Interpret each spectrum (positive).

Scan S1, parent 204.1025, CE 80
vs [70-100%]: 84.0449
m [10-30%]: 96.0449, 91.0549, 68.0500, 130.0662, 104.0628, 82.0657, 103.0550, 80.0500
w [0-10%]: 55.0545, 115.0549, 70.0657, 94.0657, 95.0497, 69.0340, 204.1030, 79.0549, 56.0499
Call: Ion formula C12H14NO2+; adduct and structure open.
Assigned peaks: 55.0545 C4H7+ | 56.0499 C3H6N+ | 68.0500 C4H6N+ | 69.0340 C4H5O+ | 70.0657 C4H8N+ | 79.0549 C6H7+ | 80.0500 C5H6N+ | 82.0657 C5H8N+ | 84.0449 C4H6NO+ | 91.0549 C7H7+ | 94.0657 C6H8N+ | 95.0497 C6H7O+ | 96.0449 C5H6NO+ | 103.0550 C8H7+ | 104.0628 C8H8+• | 115.0549 C9H7+ loss of C3H7NO2 | 130.0662 C9H8N+ loss of C3H6O2 | 204.1030 C12H14NO2+ precursor

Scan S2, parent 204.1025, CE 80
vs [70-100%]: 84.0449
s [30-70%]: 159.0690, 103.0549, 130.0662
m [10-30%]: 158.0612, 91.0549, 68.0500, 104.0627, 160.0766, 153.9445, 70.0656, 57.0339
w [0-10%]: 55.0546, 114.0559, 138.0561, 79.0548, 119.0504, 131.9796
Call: Ion formula C12H14NO2+; adduct and structure open.
Assigned peaks: 55.0546 C4H7+ | 57.0339 C3H5O+ | 68.0500 C4H6N+ | 70.0656 C4H8N+ | 79.0548 C6H7+ | 84.0449 C4H6NO+ | 91.0549 C7H7+ | 103.0549 C8H7+ | 104.0627 C8H8+• | 114.0559 C5H8NO2+ loss of C7H6 | 119.0504 C8H7O+ loss of C4H7NO | 130.0662 C9H8N+ loss of C3H6O2 | 138.0561 C7H8NO2+ loss of C5H6 | 158.0612 C10H8NO+ loss of C2H6O | 159.0690 C10H9NO+• | 160.0766 C10H10NO+ loss of C2H4O

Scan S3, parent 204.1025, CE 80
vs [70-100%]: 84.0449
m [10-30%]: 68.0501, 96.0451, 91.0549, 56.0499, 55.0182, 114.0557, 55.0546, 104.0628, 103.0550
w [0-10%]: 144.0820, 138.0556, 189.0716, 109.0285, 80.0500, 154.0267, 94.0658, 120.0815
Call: Ion formula C12H14NO2+; adduct and structure open.
Assigned peaks: 55.0182 C3H3O+ | 55.0546 C4H7+ | 56.0499 C3H6N+ | 68.0501 C4H6N+ | 80.0500 C5H6N+ | 84.0449 C4H6NO+ | 91.0549 C7H7+ | 94.0658 C6H8N+ | 96.0451 C5H6NO+ | 103.0550 C8H7+ | 104.0628 C8H8+• | 109.0285 C6H5O2+ loss of C6H9N | 114.0557 C5H8NO2+ loss of C7H6 | 120.0815 C8H10N+ loss of C4H4O2 | 138.0556 C7H8NO2+ loss of C5H6 | 144.0820 C10H10N+ loss of C2H4O2

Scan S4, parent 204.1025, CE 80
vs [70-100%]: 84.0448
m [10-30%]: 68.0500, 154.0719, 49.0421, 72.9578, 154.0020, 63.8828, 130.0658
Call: Ion C12H14NO2+, likely [M+H]+ of C12H13NO2; structure open.
Assigned peaks: 68.0500 C4H6N+ | 84.0448 C4H6NO+ | 130.0658 C9H8N+ loss of C3H6O2

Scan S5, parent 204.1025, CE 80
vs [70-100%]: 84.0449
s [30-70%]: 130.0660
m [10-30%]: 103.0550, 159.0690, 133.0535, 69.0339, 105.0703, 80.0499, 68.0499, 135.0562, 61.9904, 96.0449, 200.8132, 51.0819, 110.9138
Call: Ion formula C12H14NO2+; adduct and structure open.
Assigned peaks: 68.0499 C4H6N+ | 69.0339 C4H5O+ | 80.0499 C5H6N+ | 84.0449 C4H6NO+ | 96.0449 C5H6NO+ | 103.0550 C8H7+ | 105.0703 C8H9+ loss of C4H5NO2 | 130.0660 C9H8N+ loss of C3H6O2 | 133.0535 C8H7NO+• | 159.0690 C10H9NO+•

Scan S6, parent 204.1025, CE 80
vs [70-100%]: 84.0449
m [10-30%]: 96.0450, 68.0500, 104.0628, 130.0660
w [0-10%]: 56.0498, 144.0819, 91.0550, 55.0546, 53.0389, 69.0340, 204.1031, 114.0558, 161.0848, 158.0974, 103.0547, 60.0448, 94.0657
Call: Ion formula C12H14NO2+; adduct and structure open.
Assigned peaks: 53.0389 C4H5+ | 55.0546 C4H7+ | 56.0498 C3H6N+ | 60.0448 C2H6NO+ | 68.0500 C4H6N+ | 69.0340 C4H5O+ | 84.0449 C4H6NO+ | 91.0550 C7H7+ | 94.0657 C6H8N+ | 96.0450 C5H6NO+ | 103.0547 C8H7+ | 104.0628 C8H8+• | 114.0558 C5H8NO2+ loss of C7H6 | 130.0660 C9H8N+ loss of C3H6O2 | 144.0819 C10H10N+ loss of C2H4O2 | 158.0974 C11H12N+ loss of CH2O2 | 204.1031 C12H14NO2+ precursor

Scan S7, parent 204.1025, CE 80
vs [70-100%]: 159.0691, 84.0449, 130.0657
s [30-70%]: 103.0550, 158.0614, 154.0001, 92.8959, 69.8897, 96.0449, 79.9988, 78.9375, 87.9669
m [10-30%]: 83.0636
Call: Ion formula C12H14NO2+; adduct and structure open.
Assigned peaks: 84.0449 C4H6NO+ | 96.0449 C5H6NO+ | 103.0550 C8H7+ | 130.0657 C9H8N+ loss of C3H6O2 | 158.0614 C10H8NO+ loss of C2H6O | 159.0691 C10H9NO+•

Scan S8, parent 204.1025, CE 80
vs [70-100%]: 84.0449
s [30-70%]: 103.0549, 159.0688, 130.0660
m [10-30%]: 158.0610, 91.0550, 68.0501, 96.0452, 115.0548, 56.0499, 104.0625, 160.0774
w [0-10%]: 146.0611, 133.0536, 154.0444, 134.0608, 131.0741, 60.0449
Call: Ion formula C12H14NO2+; adduct and structure open.
Assigned peaks: 56.0499 C3H6N+ | 60.0449 C2H6NO+ | 68.0501 C4H6N+ | 84.0449 C4H6NO+ | 91.0550 C7H7+ | 96.0452 C5H6NO+ | 103.0549 C8H7+ | 104.0625 C8H8+• | 115.0548 C9H7+ loss of C3H7NO2 | 130.0660 C9H8N+ loss of C3H6O2 | 134.0608 C8H8NO+ loss of C4H6O | 146.0611 C9H8NO+ loss of C3H6O | 158.0610 C10H8NO+ loss of C2H6O | 159.0688 C10H9NO+• | 160.0774 C10H10NO+ loss of C2H4O

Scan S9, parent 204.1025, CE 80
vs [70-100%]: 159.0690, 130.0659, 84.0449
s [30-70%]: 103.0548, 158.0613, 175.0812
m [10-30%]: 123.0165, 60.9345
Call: Ion formula C12H14NO2+; adduct and structure open.
Assigned peaks: 84.0449 C4H6NO+ | 103.0548 C8H7+ | 130.0659 C9H8N+ loss of C3H6O2 | 158.0613 C10H8NO+ loss of C2H6O | 159.0690 C10H9NO+•

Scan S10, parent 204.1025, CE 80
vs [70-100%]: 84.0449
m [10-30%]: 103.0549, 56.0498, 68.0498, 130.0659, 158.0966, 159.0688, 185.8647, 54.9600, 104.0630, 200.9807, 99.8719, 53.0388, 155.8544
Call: Ion formula C12H14NO2+; adduct and structure open.
Assigned peaks: 53.0388 C4H5+ | 56.0498 C3H6N+ | 68.0498 C4H6N+ | 84.0449 C4H6NO+ | 103.0549 C8H7+ | 104.0630 C8H8+• | 130.0659 C9H8N+ loss of C3H6O2 | 158.0966 C11H12N+ loss of CH2O2 | 159.0688 C10H9NO+•

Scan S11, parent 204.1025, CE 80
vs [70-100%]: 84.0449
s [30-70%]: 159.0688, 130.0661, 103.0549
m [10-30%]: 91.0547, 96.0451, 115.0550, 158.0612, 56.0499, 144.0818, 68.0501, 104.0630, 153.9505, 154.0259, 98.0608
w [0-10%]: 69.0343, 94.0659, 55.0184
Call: Ion formula C12H14NO2+; adduct and structure open.
Assigned peaks: 55.0184 C3H3O+ | 56.0499 C3H6N+ | 68.0501 C4H6N+ | 69.0343 C4H5O+ | 84.0449 C4H6NO+ | 91.0547 C7H7+ | 94.0659 C6H8N+ | 96.0451 C5H6NO+ | 98.0608 C5H8NO+ | 103.0549 C8H7+ | 104.0630 C8H8+• | 115.0550 C9H7+ loss of C3H7NO2 | 130.0661 C9H8N+ loss of C3H6O2 | 144.0818 C10H10N+ loss of C2H4O2 | 158.0612 C10H8NO+ loss of C2H6O | 159.0688 C10H9NO+•

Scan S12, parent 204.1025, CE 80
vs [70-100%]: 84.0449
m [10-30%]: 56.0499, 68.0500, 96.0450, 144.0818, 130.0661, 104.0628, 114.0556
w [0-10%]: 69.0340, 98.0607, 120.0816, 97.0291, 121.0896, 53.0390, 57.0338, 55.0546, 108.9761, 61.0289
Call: Ion formula C12H14NO2+; adduct and structure open.
Assigned peaks: 53.0390 C4H5+ | 55.0546 C4H7+ | 56.0499 C3H6N+ | 57.0338 C3H5O+ | 61.0289 C2H5O2+ | 68.0500 C4H6N+ | 69.0340 C4H5O+ | 84.0449 C4H6NO+ | 96.0450 C5H6NO+ | 97.0291 C5H5O2+ | 98.0607 C5H8NO+ | 104.0628 C8H8+• | 114.0556 C5H8NO2+ loss of C7H6 | 120.0816 C8H10N+ loss of C4H4O2 | 130.0661 C9H8N+ loss of C3H6O2 | 144.0818 C10H10N+ loss of C2H4O2

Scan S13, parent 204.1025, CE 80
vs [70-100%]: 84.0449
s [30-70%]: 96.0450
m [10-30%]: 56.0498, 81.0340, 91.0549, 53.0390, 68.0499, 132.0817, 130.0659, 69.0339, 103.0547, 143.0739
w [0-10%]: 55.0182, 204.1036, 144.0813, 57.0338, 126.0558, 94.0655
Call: Ion formula C12H14NO2+; adduct and structure open.
Assigned peaks: 53.0390 C4H5+ | 55.0182 C3H3O+ | 56.0498 C3H6N+ | 57.0338 C3H5O+ | 68.0499 C4H6N+ | 69.0339 C4H5O+ | 81.0340 C5H5O+ | 84.0449 C4H6NO+ | 91.0549 C7H7+ | 94.0655 C6H8N+ | 96.0450 C5H6NO+ | 103.0547 C8H7+ | 126.0558 C6H8NO2+ loss of C6H6 | 130.0659 C9H8N+ loss of C3H6O2 | 132.0817 C9H10N+ loss of C3H4O2 | 143.0739 C10H9N+• | 144.0813 C10H10N+ loss of C2H4O2 | 204.1036 C12H14NO2+ precursor

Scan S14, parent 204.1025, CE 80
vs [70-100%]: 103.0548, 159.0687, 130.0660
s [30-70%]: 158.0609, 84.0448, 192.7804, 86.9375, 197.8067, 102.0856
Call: Ion formula C12H14NO2+; adduct and structure open.
Assigned peaks: 84.0448 C4H6NO+ | 103.0548 C8H7+ | 130.0660 C9H8N+ loss of C3H6O2 | 158.0609 C10H8NO+ loss of C2H6O | 159.0687 C10H9NO+•

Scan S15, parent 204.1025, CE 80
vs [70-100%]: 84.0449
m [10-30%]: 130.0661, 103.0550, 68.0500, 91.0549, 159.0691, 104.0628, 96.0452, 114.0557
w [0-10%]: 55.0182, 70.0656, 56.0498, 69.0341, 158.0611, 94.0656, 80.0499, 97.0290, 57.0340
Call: Ion formula C12H14NO2+; adduct and structure open.
Assigned peaks: 55.0182 C3H3O+ | 56.0498 C3H6N+ | 57.0340 C3H5O+ | 68.0500 C4H6N+ | 69.0341 C4H5O+ | 70.0656 C4H8N+ | 80.0499 C5H6N+ | 84.0449 C4H6NO+ | 91.0549 C7H7+ | 94.0656 C6H8N+ | 96.0452 C5H6NO+ | 97.0290 C5H5O2+ | 103.0550 C8H7+ | 104.0628 C8H8+• | 114.0557 C5H8NO2+ loss of C7H6 | 130.0661 C9H8N+ loss of C3H6O2 | 158.0611 C10H8NO+ loss of C2H6O | 159.0691 C10H9NO+•

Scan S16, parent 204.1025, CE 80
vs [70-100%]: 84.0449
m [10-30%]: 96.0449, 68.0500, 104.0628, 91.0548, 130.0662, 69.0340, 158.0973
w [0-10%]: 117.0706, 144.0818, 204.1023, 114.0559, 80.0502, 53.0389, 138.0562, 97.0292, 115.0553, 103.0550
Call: Ion formula C12H14NO2+; adduct and structure open.
Assigned peaks: 53.0389 C4H5+ | 68.0500 C4H6N+ | 69.0340 C4H5O+ | 80.0502 C5H6N+ | 84.0449 C4H6NO+ | 91.0548 C7H7+ | 96.0449 C5H6NO+ | 97.0292 C5H5O2+ | 103.0550 C8H7+ | 104.0628 C8H8+• | 114.0559 C5H8NO2+ loss of C7H6 | 115.0553 C9H7+ loss of C3H7NO2 | 117.0706 C9H9+ loss of C3H5NO2 | 130.0662 C9H8N+ loss of C3H6O2 | 138.0562 C7H8NO2+ loss of C5H6 | 144.0818 C10H10N+ loss of C2H4O2 | 158.0973 C11H12N+ loss of CH2O2 | 204.1023 C12H14NO2+ precursor

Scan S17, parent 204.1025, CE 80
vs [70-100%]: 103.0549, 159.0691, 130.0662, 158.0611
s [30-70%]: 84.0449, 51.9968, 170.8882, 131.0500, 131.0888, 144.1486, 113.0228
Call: Ion C12H14NO2+, likely [M+H]+ of C12H13NO2; structure open.
Assigned peaks: 84.0449 C4H6NO+ | 103.0549 C8H7+ | 130.0662 C9H8N+ loss of C3H6O2 | 131.0500 C9H7O+ loss of C3H7NO | 158.0611 C10H8NO+ loss of C2H6O | 159.0691 C10H9NO+•

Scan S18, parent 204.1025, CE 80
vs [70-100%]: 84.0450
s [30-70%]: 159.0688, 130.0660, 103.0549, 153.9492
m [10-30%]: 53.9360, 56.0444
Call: Ion C12H14NO2+, likely [M+H]+ of C12H13NO2; structure open.
Possible structures for C12H13NO2 [M+H]+ (probability): Ethyl 3-indoleacetate, CCOC(=O)Cc1c[nH]c2ccccc12 (15%) | Methyl 3-(1H-indol-3-yl)propanoate, COC(=O)CCc1c[nH]c2ccccc12 (6%) | other (79%)
Assigned peaks: 84.0450 C4H6NO+ | 103.0549 C8H7+ | 130.0660 C9H8N+ loss of C3H6O2 | 159.0688 C10H9NO+•

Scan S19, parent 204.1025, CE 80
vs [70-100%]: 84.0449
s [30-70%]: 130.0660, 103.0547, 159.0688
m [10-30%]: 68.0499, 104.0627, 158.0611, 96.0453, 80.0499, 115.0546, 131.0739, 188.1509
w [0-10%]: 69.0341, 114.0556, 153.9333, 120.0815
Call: Ion formula C12H14NO2+; adduct and structure open.
Assigned peaks: 68.0499 C4H6N+ | 69.0341 C4H5O+ | 80.0499 C5H6N+ | 84.0449 C4H6NO+ | 96.0453 C5H6NO+ | 103.0547 C8H7+ | 104.0627 C8H8+• | 114.0556 C5H8NO2+ loss of C7H6 | 115.0546 C9H7+ loss of C3H7NO2 | 120.0815 C8H10N+ loss of C4H4O2 | 130.0660 C9H8N+ loss of C3H6O2 | 131.0739 C9H9N+• | 158.0611 C10H8NO+ loss of C2H6O | 159.0688 C10H9NO+•

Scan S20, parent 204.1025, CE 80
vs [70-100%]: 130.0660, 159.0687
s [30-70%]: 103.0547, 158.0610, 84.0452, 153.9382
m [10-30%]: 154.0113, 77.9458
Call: Ion formula C12H14NO2+; adduct and structure open.
Assigned peaks: 84.0452 C4H6NO+ | 103.0547 C8H7+ | 130.0660 C9H8N+ loss of C3H6O2 | 158.0610 C10H8NO+ loss of C2H6O | 159.0687 C10H9NO+•

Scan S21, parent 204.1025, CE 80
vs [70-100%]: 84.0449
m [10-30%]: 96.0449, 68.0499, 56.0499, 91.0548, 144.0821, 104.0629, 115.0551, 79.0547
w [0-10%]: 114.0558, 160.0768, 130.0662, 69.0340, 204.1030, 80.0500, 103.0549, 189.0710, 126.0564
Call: Ion formula C12H14NO2+; adduct and structure open.
Assigned peaks: 56.0499 C3H6N+ | 68.0499 C4H6N+ | 69.0340 C4H5O+ | 79.0547 C6H7+ | 80.0500 C5H6N+ | 84.0449 C4H6NO+ | 91.0548 C7H7+ | 96.0449 C5H6NO+ | 103.0549 C8H7+ | 104.0629 C8H8+• | 114.0558 C5H8NO2+ loss of C7H6 | 115.0551 C9H7+ loss of C3H7NO2 | 126.0564 C6H8NO2+ loss of C6H6 | 130.0662 C9H8N+ loss of C3H6O2 | 144.0821 C10H10N+ loss of C2H4O2 | 160.0768 C10H10NO+ loss of C2H4O | 204.1030 C12H14NO2+ precursor

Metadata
Acquired on: Thermo Orbitrap Exploris 480
Preparation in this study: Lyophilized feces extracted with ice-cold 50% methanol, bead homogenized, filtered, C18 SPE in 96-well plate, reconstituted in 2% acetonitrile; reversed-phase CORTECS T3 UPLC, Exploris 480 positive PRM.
This injection: extract: 50% methanol, C18 solid phase extraction; clinical group: healthy control; material: feces; condition: Control; sample source: Fecal sample
Study: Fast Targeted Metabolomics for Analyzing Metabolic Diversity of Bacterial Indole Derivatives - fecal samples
